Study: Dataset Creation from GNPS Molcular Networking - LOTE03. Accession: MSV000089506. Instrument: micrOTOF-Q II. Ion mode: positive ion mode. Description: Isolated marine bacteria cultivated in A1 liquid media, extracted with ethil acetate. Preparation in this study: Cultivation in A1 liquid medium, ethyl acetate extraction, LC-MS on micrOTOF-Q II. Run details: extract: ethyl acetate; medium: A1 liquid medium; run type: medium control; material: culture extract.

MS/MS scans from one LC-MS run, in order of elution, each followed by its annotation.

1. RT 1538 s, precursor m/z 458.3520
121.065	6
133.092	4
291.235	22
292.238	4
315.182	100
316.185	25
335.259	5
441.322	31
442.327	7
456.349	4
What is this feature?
Likely formula C25H44O6 ([M+NH4]+, ion C25H48NO6+). Estimated probability 0.90.
Possible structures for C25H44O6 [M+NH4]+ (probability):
  CCCCCCC(C)(C)c1ccc(OCCOCCOCCOCCOCCO)cc1 (26%)
  CCCCCCCCCc1ccc(OCCOCCOCCOCCOCCO)cc1 (11%)
  CCCCCC(C)(CC)c1ccc(OCCOCCOCCOCCOCCO)cc1 (4%)
  not listed (59%)

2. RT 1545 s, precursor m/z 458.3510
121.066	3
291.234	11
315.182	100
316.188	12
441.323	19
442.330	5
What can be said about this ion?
Likely formula C25H44O6 ([M+NH4]+, ion C25H48NO6+). Estimated probability 0.92.
Possible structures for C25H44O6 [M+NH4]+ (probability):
  CCCCCCC(C)(C)c1ccc(OCCOCCOCCOCCOCCO)cc1 (26%)
  CCCCCCCCCc1ccc(OCCOCCOCCOCCOCCO)cc1 (11%)
  CCCCCC(C)(CC)c1ccc(OCCOCCOCCOCCOCCO)cc1 (4%)
  not listed (59%)

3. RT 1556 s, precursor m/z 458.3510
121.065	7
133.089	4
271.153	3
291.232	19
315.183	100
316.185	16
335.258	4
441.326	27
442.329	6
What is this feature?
Likely formula C25H44O6 ([M+NH4]+, ion C25H48NO6+). Estimated probability 0.93.
Possible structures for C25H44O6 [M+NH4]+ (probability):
  CCCCCCC(C)(C)c1ccc(OCCOCCOCCOCCOCCO)cc1 (26%)
  CCCCCCCCCc1ccc(OCCOCCOCCOCCOCCO)cc1 (11%)
  CCCCCC(C)(CC)c1ccc(OCCOCCOCCOCCOCCO)cc1 (4%)
  not listed (59%)

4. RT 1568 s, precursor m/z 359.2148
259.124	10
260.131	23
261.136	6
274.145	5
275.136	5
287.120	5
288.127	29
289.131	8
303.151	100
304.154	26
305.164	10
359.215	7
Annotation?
Peaks explained: 305.164 C20H21N2O+, 303.151 C20H19N2O+, 259.124 C18H15N2+. The ion is C24H27N2O+. Estimated probability 0.99.

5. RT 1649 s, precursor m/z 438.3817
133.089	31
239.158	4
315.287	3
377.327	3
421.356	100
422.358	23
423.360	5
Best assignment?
The ion is C23H52NO6+. Likely class: Organooxygen compounds. Estimated probability 0.99.

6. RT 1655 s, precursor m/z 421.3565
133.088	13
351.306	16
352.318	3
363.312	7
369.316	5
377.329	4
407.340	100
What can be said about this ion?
The ion is C23H49O6+. Another ion of the same compound would help confirm this. Estimated probability 0.93.

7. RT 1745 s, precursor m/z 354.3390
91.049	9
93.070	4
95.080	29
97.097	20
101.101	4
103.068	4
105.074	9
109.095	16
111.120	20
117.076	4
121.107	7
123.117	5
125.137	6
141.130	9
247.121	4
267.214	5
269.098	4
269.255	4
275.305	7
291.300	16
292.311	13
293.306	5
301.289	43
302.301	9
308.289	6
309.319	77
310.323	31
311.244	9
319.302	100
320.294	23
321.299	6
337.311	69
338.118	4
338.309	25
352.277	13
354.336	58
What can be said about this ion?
The ion is C22H44NO2+. Likely class: Fatty Acyls. Estimated probability 0.95.
